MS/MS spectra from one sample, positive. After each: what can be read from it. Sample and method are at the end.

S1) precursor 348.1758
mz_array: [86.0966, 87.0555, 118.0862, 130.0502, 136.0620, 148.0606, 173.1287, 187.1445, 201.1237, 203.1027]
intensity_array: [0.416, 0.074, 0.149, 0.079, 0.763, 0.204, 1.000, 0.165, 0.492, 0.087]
Likely formula C14H25N3O7 ([M+H]+, ion C14H26N3O7+). Likely class: Polypeptides. Estimated probability 0.99. RT 0.6 min.
Assigned peaks: 86.0966 C5H12N+; 87.0555 C3H7N2O+; 118.0862 C5H12NO2+; 130.0502 C5H8NO3+; 148.0606 C5H10NO4+; 173.1287 C8H17N2O2+ loss of C6H9NO5; 187.1445 C9H19N2O2+ loss of C5H7NO5; 201.1237 C9H17N2O3+ loss of C5H9NO4; 203.1027 C8H15N2O4+ loss of C6H11NO3

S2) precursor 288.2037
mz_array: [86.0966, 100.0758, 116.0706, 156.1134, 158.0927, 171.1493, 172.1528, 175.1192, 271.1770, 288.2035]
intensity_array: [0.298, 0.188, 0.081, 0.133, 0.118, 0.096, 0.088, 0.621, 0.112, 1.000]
[M+H]+ of C12H25N5O3. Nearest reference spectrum isoleucylarginine, CCC(C)C(N)C(=O)NC(CCCN=C(N)N)C(=O)O; the fit is partial, so an isomer is as likely. Compound class: Organic acids and derivatives > Carboxylic acids and derivatives. RT 0.6 min.
Assigned peaks: 86.0966 C5H12N+; 100.0758 C5H10NO+ loss of C7H16N4O2; 116.0706 C5H10NO2+ loss of C7H16N4O; 156.1134 C7H14N3O+ loss of C5H12N2O2; 158.0927 C6H12N3O2+ loss of C6H14N2O; 175.1192 C6H15N4O2+ loss of C6H11NO; 288.2035 C12H26N5O3+ precursor

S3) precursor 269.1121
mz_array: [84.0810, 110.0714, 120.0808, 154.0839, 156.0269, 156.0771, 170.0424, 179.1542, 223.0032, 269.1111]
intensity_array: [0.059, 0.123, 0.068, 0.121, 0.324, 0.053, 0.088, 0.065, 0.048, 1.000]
Likely formula C10H18N2O5 ([M+Na]+, ion C10H18N2NaO5+). Estimated probability 0.94. RT 0.7 min.
Assigned peaks: 84.0810 C5H10N+ loss of C5H8NNaO5; 120.0808 C8H10N+ loss of C2H8NNaO5; 154.0839 C6H13NNaO2+ loss of C4H5NO3; 156.0269 C4H7NNaO4+ loss of C6H11NO; 170.0424 C5H9NNaO4+ loss of C5H9NO; 269.1111 C10H18N2NaO5+ precursor
Ranked candidates for C10H18N2O5 [M+Na]+: aspartylleucine, CC(C)CC(NC(=O)C(N)CC(=O)O)C(=O)O: 0.06; Asp-Ile, CCC(C)C(NC(=O)C(N)CC(=O)O)C(=O)O: 0.06; something else: 0.88

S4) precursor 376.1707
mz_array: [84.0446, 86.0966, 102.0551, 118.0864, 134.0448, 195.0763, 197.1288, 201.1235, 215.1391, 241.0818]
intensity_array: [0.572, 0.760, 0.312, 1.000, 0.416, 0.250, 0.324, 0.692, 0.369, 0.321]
Likely formula C15H25N3O8 ([M+H]+, ion C15H26N3O8+). Estimated probability 0.98. RT 0.6 min.
Assigned peaks: 84.0446 C4H6NO+; 86.0966 C5H12N+; 102.0551 C4H8NO2+; 118.0864 C5H12NO2+; 134.0448 C4H8NO4+; 195.0763 C9H11N2O3+ loss of C6H15NO5; 197.1288 C10H17N2O2+ loss of C5H9NO6; 201.1235 C9H17N2O3+ loss of C6H9NO5; 215.1391 C10H19N2O3+ loss of C5H7NO5; 241.0818 C10H13N2O5+ loss of C5H13NO3

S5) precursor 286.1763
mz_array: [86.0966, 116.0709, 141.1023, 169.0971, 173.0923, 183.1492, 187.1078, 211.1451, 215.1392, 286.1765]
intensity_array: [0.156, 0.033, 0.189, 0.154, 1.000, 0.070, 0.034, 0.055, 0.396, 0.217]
Likely formula C13H23N3O4 ([M+H]+, ion C13H24N3O4+). Likely class: Carboxylic acids and derivatives. Estimated probability 0.97. RT 0.7 min.
Assigned peaks: 86.0966 C5H12N+; 141.1023 C7H13N2O+ loss of C6H11NO3; 169.0971 C8H13N2O2+ loss of C5H11NO2; 173.0923 C7H13N2O3+ loss of C6H11NO; 183.1492 C10H19N2O+ loss of C3H5NO3; 211.1451 C11H19N2O2+ loss of C2H5NO2; 215.1392 C10H19N2O3+ loss of C3H5NO; 286.1765 C13H24N3O4+ precursor
Ranked candidates for C13H23N3O4 [M+H]+: Leu-Pro-Gly, CC(C)CC(N)C(=O)N1CCCC1C(=O)NCC(=O)O: 0.30; Ile-Pro-Gly, CCC(C)C(N)C(=O)N1CCCC1C(=O)NCC(=O)O: 0.25; something else: 0.45

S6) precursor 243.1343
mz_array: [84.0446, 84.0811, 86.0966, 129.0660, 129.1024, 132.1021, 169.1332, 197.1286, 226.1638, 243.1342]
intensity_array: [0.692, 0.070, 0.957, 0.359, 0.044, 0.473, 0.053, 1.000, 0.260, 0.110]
Ion formula C11H19N2O4+; adduct and structure open. Likely class: Carboxylic acids and derivatives. Estimated probability 1.00. RT 0.7 min.
Assigned peaks: 84.0446 C4H6NO+ loss of C7H13NO3; 84.0811 C5H10N+ loss of C6H9NO4; 86.0966 C5H12N+ loss of C6H7NO4; 129.0660 C5H9N2O2+ loss of C6H10O2; 129.1024 C6H13N2O+ loss of C5H6O3; 132.1021 C6H14NO2+ loss of C5H5NO2; 169.1332 C9H17N2O+ loss of C2H2O3; 197.1286 C10H17N2O2+ loss of CH2O2; 243.1342 C11H19N2O4+ precursor

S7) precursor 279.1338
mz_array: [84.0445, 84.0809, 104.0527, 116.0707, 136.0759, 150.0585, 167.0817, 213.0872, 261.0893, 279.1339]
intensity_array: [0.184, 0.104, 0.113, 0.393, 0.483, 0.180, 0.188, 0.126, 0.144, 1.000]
Likely formula C14H18N2O4 ([M+H]+, ion C14H19N2O4+). Likely class: Carboxylic acids and derivatives. Estimated probability 0.91. RT 0.6 min.
Assigned peaks: 84.0445 C4H6NO+ loss of C10H13NO3; 84.0809 C5H10N+ loss of C9H9NO4; 116.0707 C5H10NO2+ loss of C9H9NO2; 136.0759 C8H10NO+ loss of C6H9NO3; 167.0817 C8H11N2O2+ loss of C6H8O2; 213.0872 C9H13N2O4+ loss of C5H6; 279.1339 C14H19N2O4+ precursor
Ranked candidates for C14H18N2O4 [M+H]+: tyrosyl-proline, NC(Cc1ccc(O)cc1)C(=O)N1CCCC1C(=O)O: 0.30; prolyltyrosine, O=C(O)C(Cc1ccc(O)cc1)NC(=O)C1CCCN1: 0.03; something else: 0.67

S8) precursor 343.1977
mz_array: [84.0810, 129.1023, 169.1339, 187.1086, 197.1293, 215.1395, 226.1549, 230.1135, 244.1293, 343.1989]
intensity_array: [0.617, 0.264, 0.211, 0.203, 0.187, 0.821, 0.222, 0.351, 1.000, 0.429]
Likely formula C15H26N4O5 ([M+H]+, ion C15H27N4O5+). Estimated probability 0.96. RT 0.6 min.
Assigned peaks: 84.0810 C5H10N+; 129.1023 C6H13N2O+; 169.1339 C9H17N2O+ loss of C6H10N2O4; 187.1086 C8H15N2O3+ loss of C7H12N2O2; 197.1293 C10H17N2O2+ loss of C5H10N2O3; 215.1395 C10H19N2O3+ loss of C5H8N2O2; 226.1549 C11H20N3O2+ loss of C4H7NO3; 230.1135 C9H16N3O4+ loss of C6H11NO; 244.1293 C10H18N3O4+ loss of C5H9NO; 343.1989 C15H27N4O5+ precursor

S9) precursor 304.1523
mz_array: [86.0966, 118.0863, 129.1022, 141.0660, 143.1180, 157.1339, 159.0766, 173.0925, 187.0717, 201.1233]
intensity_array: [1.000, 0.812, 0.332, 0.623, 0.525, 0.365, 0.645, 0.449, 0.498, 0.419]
Likely formula C12H21N3O6 ([M+H]+, ion C12H22N3O6+). Estimated probability 0.96. RT 0.6 min.
Assigned peaks: 86.0966 C5H12N+; 118.0863 C5H12NO2+ loss of C7H10N2O4; 129.1022 C6H13N2O+ loss of C6H9NO5; 141.0660 C6H9N2O2+ loss of C6H13NO4; 143.1180 C7H15N2O+ loss of C5H7NO5; 157.1339 C8H17N2O+ loss of C4H5NO5; 159.0766 C6H11N2O3+ loss of C6H11NO3; 173.0925 C7H13N2O3+ loss of C5H9NO3; 187.0717 C7H11N2O4+ loss of C5H11NO2; 201.1233 C9H17N2O3+ loss of C3H5NO3

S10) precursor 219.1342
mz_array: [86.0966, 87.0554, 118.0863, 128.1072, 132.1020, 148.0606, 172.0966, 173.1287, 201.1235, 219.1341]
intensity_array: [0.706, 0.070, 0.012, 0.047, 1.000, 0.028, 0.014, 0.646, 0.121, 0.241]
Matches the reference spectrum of Serylleucine. Formula C9H18N2O4, ion [M+H]+, structure CC(C)CC(NC(=O)C(N)CO)C(=O)O. A positional isomer or stereoisomer could give the same spectrum. (Organic acids and derivatives / Carboxylic acids and derivatives). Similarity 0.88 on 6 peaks. RT 0.7 min.
Assigned peaks: 86.0966 C5H12N+ loss of C4H7NO4; 87.0554 C3H7N2O+ loss of C6H12O3; 132.1020 C6H14NO2+ loss of C3H5NO2; 173.1287 C8H17N2O2+ loss of CH2O2; 201.1235 C9H17N2O3+ loss of H2O; 219.1341 C9H19N2O4+ precursor

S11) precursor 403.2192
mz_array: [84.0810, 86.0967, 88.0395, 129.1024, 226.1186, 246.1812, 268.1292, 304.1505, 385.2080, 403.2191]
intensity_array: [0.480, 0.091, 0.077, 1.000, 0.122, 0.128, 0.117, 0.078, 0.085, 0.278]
Likely formula C17H30N4O7 ([M+H]+, ion C17H31N4O7+). Likely class: Polypeptides. Estimated probability 0.99. RT 0.7 min.
Assigned peaks: 84.0810 C5H10N+; 86.0967 C5H12N+; 88.0395 C3H6NO2+; 129.1024 C6H13N2O+; 226.1186 C10H16N3O3+ loss of C7H15NO4; 246.1812 C11H24N3O3+ loss of C6H7NO4; 268.1292 C12H18N3O4+ loss of C5H13NO3; 304.1505 C12H22N3O6+ loss of C5H9NO; 385.2080 C17H29N4O6+ loss of H2O; 403.2191 C17H31N4O7+ precursor
Ranked candidates for C17H30N4O7 [M+H]+: CC(=O)NC(CC(=O)O)C(=O)NC(CCCCN)C(=O)NC(C(=O)O)C(C)C (in silico): 0.16; something else: 0.84

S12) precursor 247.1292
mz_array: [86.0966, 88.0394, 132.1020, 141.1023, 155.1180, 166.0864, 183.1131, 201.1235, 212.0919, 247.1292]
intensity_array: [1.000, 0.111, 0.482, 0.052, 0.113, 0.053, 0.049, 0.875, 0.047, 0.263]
Likely formula C10H18N2O5 ([M+H]+, ion C10H19N2O5+). Estimated probability 0.97. RT 0.8 min.
Assigned peaks: 86.0966 C5H12N+ loss of C5H7NO5; 88.0394 C3H6NO2+ loss of C7H13NO3; 132.1020 C6H14NO2+ loss of C4H5NO3; 141.1023 C7H13N2O+ loss of C3H6O4; 155.1180 C8H15N2O+ loss of C2H4O4; 166.0864 C9H12NO2+ loss of CH7NO3; 183.1131 C9H15N2O2+ loss of CH2O2 + H2O; 201.1235 C9H17N2O3+ loss of CH2O2; 212.0919 C10H14NO4+ loss of H2O + NH3; 247.1292 C10H19N2O5+ precursor
Ranked candidates for C10H18N2O5 [M+H]+: beta-Aspartylleucine, CC(C)CC(NC(=O)CC(N)C(=O)O)C(=O)O: 0.43; Asp-Ile, CCC(C)C(NC(=O)C(N)CC(=O)O)C(=O)O: 0.03; something else: 0.54

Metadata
Species: Bacillus subtilis
MS platform: Q Exactive
Study: Bacillus-Fungus interaction IV
Repository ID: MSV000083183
